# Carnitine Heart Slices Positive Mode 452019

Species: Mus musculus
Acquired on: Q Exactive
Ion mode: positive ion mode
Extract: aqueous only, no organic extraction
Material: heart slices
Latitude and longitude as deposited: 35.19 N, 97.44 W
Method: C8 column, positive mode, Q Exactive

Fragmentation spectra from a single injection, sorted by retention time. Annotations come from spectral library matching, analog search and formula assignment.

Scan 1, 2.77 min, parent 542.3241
60.0815;12.7 (C3H10N+)
71.0736;5.0
86.0970;47.1 (C5H12N+)
91.0546;5.5 (C7H7+)
98.9847;6.7 (H4O4P+)
104.1074;59.3 (C5H14NO+)
125.0000;26.7 (C2H6O4P+)
184.0735;100.0 (C5H15NO4P+)
185.0770;4.8
542.3262;9.9 (precursor)
Interpretation: Fragments are those of a lysophosphatidylcholine. Mass fits LPC 20:5, C28H48NO7P, as [M+H]+. Double-bond position and branching are not determined.

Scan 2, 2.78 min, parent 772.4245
60.0815;9.4 (C3H10N+)
71.0736;4.9
72.0814;9.6 (C4H10N+)
86.0970;44.7 (C5H12N+)
98.9846;4.6 (H4O4P+)
104.1074;23.9 (C5H14NO+)
125.0000;27.7 (C2H6O4P+)
184.0735;100.0 (C5H15NO4P+)
185.0771;4.8
772.4257;3.9 (precursor)
Interpretation: C36H63N5O11P+; most likely C36H63N5O11P as [M]+. No structure assigned. Class: Glycerophospholipids. Confidence 0.91.
Structure candidates for C36H63N5O11P [M]+, most likely first: CCCCCCCCCCCCCCCC(=O)OCC(COP(=O)(O)OCC[N+](C)(C)C)OC(=O)CCCCCNc1ccc([N+](=O)[O-])c2nonc12 43% | none of these 57%

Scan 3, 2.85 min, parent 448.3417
60.0815;24.1 (C3H10N+)
67.0549;17.0 (C5H7+)
79.0548;10.3 (C6H7+)
81.0705;15.1 (C6H9+)
85.0290;100.0 (C4H5O2+)
86.0970;11.3
93.0704;11.2 (C7H9+)
95.0860;11.3 (C7H11+)
184.0735;28.7
448.3421;78.1 (precursor)
Interpretation: [M+H]+ of CAR 20:4, C27H45NO4; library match, given at the level the spectrum supports. The chain is known only by its carbons and double bonds.

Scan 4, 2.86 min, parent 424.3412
60.0815;14.8 (C3H10N+)
67.0549;5.3 (C5H7+)
69.0705;6.7 (C5H9+)
81.0704;6.5 (C6H9+)
85.0289;100.0 (C4H5O2+)
86.0969;16.7 (C5H12N+)
95.0860;6.2 (C7H11+)
125.0000;9.7
184.0735;37.4 (C9H12O4+•)
424.3420;47.1 (precursor)
Interpretation: CAR 18:2, C25H45NO4, [M+H]+; acylcarnitine by its class-specific fragments. The chain is known only by its carbons and double bonds.

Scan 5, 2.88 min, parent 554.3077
57.0707;16.6 (C4H9+)
67.0549;15.1 (C5H7+)
72.0814;14.3 (C4H10N+)
86.0970;46.2 (C5H12N+)
101.0237;15.7 (C4H5O3+)
104.1074;36.5 (C5H14NO+)
124.9999;23.4 (C2H6O4P+)
142.0265;21.6 (C2H9NO4P+)
184.0735;100.0 (C5H15NO4P+)
413.2909;57.4 (C23H41O6+)
Interpretation: Composition C25H49NO10P+; not identified further. Class: Glycerophospholipids. Confidence 0.92.

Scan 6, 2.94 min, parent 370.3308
67.0549;13.3 (C5H7+)
69.0705;16.6 (C5H9+)
81.0704;14.9 (C6H9+)
85.0289;13.4 (C4H5O2+)
86.0969;27.7 (C5H12N+)
95.0860;12.6 (C7H11+)
184.0734;21.3
324.3257;100.0 (C21H42NO+ (CH2O2 lost))
325.3291;22.5
370.3311;49.4 (precursor)
Interpretation: C22H44NO3+; most likely C22H43NO3 as [M+H]+. No structure assigned. Confidence 0.82.
Structure candidates for C22H43NO3 [M+H]+, most likely first: Leu-C16:0, CCCCCCCCCCCCCCCC(=O)NC(CC(C)C)C(=O)O 6% | N-Palmitoyl isoleucine, CCCCCCCCCCCCCCCC(=O)NC(C(=O)O)C(C)CC 3% | 2-acetamidoicosanoic acid, CCCCCCCCCCCCCCCCCCC(NC(C)=O)C(=O)O 3% | none of these 88%

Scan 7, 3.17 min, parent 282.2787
55.0550;56.0 (C4H7+)
57.0707;50.7 (C4H9+)
67.0549;35.8 (C5H7+)
69.0705;81.6 (C5H9+)
81.0705;59.4 (C6H9+)
83.0861;62.5 (C6H11+)
95.0860;51.9 (C7H11+)
97.1016;49.6 (C7H13+)
234.9994;34.1
282.2789;100.0 (precursor)
Interpretation: Composition C18H36NO+; not identified further. Possibly formed in the source. Confidence 1.00.

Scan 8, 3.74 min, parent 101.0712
56.0502;16.2 (C3H6N+ (CH3NO lost))
57.0455;7.6 (C2H5N2+ (C2H4O lost))
58.0295;7.6 (C2H4NO+ (C2H5N lost))
58.0659;6.6 (C3H8N+ (HNCO lost))
59.0611;100.0 (C2H7N2+ (C2H2O lost))
60.0451;10.4 (C2H6NO+ (C2H3N lost))
82.0657;7.0
87.0683;25.0
99.0557;20.1
101.0713;9.6 (precursor)
Interpretation: C4H9N2O+; most likely C4H8N2O as [M+H]+. No structure assigned. Confidence 0.82.

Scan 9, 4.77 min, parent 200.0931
66.0345;25.6 (C4H4N+)
74.0970;24.8
91.0547;30.9 (C7H7+)
118.0402;34.1 (C6H4N3+ (C4H6N2 lost))
120.0558;32.8 (C6H6N3+ (C4H4N2 lost))
133.0633;18.5 (C7H7N3+•)
159.0665;26.5 (C8H7N4+ (C2H3N lost))
160.0746;36.3 (C8H8N4+•)
161.0822;100.0 (C8H9N4+ (C2HN lost))
200.0928;43.2 (precursor)
Interpretation: Best ion formula, uncertain: C10H10N5+. This ion alone may not settle the call. Confidence 0.58.

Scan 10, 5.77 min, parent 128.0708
55.0550;20.6 (C4H7+ (C2H3NO2 lost))
57.0454;18.0
67.9355;28.9
82.0656;92.0 (C5H8N+ (CH2O2 lost))
84.0449;100.0 (C4H6NO+ (C2H4O lost))
84.0812;33.9 (C5H10N+ (CO2 lost))
85.9459;15.2
86.0604;13.0 (C4H8NO+ (C2H2O lost))
100.0760;16.6 (C5H10NO+ (CO lost))
128.0707;47.4 (precursor)
Interpretation: Composition C6H10NO2+; not identified further. Confidence 0.92.
